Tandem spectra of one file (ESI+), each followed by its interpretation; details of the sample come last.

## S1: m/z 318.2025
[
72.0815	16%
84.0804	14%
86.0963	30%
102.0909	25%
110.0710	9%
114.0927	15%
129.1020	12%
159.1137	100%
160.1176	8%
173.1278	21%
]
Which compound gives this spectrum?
Likely formula C14H27N3O5 ([M+H]+, ion C14H28N3O5+). Class: Carboxylic acids and derivatives. Eluted at 222 s.
Assigned peaks: 72.0815 = C4H10N+; 84.0804 = C5H10N+; 86.0963 = C5H12N+; 102.0909 = C5H12NO+; 110.0710 = C5H8N3+; 114.0927 = C6H12NO+; 129.1020 = C6H13N2O+; 159.1137 = C7H15N2O2+; 173.1278 = C8H17N2O2+
Possible structures for C14H27N3O5 [M+H]+ (probability): Ser-Val-Leu, CC(C)CC(NC(=O)C(NC(=O)C(N)CO)C(C)C)C(=O)O (13%); Ser-Val-Ile, CCC(C)C(NC(=O)C(NC(=O)C(N)CO)C(C)C)C(=O)O (7%); not listed (80%)

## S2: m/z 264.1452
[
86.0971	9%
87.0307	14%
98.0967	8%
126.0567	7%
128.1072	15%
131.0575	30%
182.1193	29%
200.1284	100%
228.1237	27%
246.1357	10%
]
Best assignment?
Likely formula C11H21NO6 ([M+H]+, ion C11H22NO6+). Class: Carboxylic acids and derivatives. Eluted at 47 s.
Assigned peaks: 86.0971 = C5H12N+; 98.0967 = C6H12N+; 126.0567 = C6H8NO2+; 128.1072 = C7H14NO+; 182.1193 = C10H16NO2+ loss of CH6O4; 200.1284 = C10H18NO3+ loss of CH2O2 + H2O; 228.1237 = C11H18NO4+ loss of 2 H2O; 246.1357 = C11H20NO5+ loss of H2O
Possible structures for C11H21NO6 [M+H]+ (probability): CC(C)CC(NCC(=O)C(O)C(O)CO)C(=O)O (19%); CC(C)CC(NCC1(O)OCC(O)C1O)C(=O)O (in silico) (16%); not listed (65%)

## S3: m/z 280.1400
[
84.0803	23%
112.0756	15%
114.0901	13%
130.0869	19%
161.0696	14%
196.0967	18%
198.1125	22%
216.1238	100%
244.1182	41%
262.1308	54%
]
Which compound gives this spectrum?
Likely formula C11H21NO7 ([M+H]+, ion C11H22NO7+). Class: Carboxylic acids and derivatives. Eluted at 26 s.
Assigned peaks: 84.0803 = C5H10N+; 112.0756 = C6H10NO+; 114.0901 = C6H12NO+; 130.0869 = C6H12NO2+; 196.0967 = C10H14NO3+ loss of CH8O4; 198.1125 = C10H16NO3+ loss of CH6O4; 216.1238 = C10H18NO4+ loss of CH2O2 + H2O; 244.1182 = C11H18NO5+ loss of 2 H2O; 262.1308 = C11H20NO6+ loss of H2O
Possible structures for C11H21NO7 [M+H]+ (probability): CC(C)C(NCC(=O)C(O)C(O)C(O)CO)C(=O)O (22%); N-(1-Deoxy-1-fructosyl)valine, CC(C)C(NCC1(O)OC(CO)C(O)C1O)C(=O)O (20%); N-(1-deoxy-fructopyranos-1-yl)-valine betaine, CC(C)C(NCC1(O)OCC(O)C(O)C1O)C(=O)O (19%); CC(C)C(NC(C=O)C(O)C(O)C(O)CO)C(=O)O (8%); not listed (31%)

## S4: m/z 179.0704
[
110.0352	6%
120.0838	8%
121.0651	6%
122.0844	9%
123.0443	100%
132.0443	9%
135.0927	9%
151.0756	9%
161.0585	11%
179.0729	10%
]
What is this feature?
The ion is C10H11O3+. Eluted at 225 s.
Assigned peaks: 121.0651 = C8H9O+ loss of C2H2O2; 123.0443 = C7H7O2+ loss of C3H4O; 151.0756 = C9H11O2+ loss of CO; 161.0585 = C10H9O2+ loss of H2O

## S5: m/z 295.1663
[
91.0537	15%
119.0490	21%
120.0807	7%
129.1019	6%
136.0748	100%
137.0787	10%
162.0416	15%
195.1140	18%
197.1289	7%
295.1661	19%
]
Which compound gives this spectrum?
[M+H]+ of C15H22N2O4: H-Tyr-Leu-OH, CC(C)CC(NC(=O)C(N)Cc1ccc(O)cc1)C(=O)O, or an isomer much like it. Class: Carboxylic acids and derivatives. Eluted at 218 s.
Assigned peaks: 91.0537 = C7H7+; 119.0490 = C8H7O+; 120.0807 = C8H10N+; 129.1019 = C6H13N2O+; 136.0748 = C8H10NO+; 195.1140 = C10H15N2O2+; 197.1289 = C10H17N2O2+ loss of C5H6O2; 295.1661 = precursor

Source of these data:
Organism or sample type: Rattus norvegicus
Instrument: impact
Material: cecal content
Method: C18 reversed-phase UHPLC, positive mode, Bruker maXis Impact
Keywords: GNPS, Metabolomics
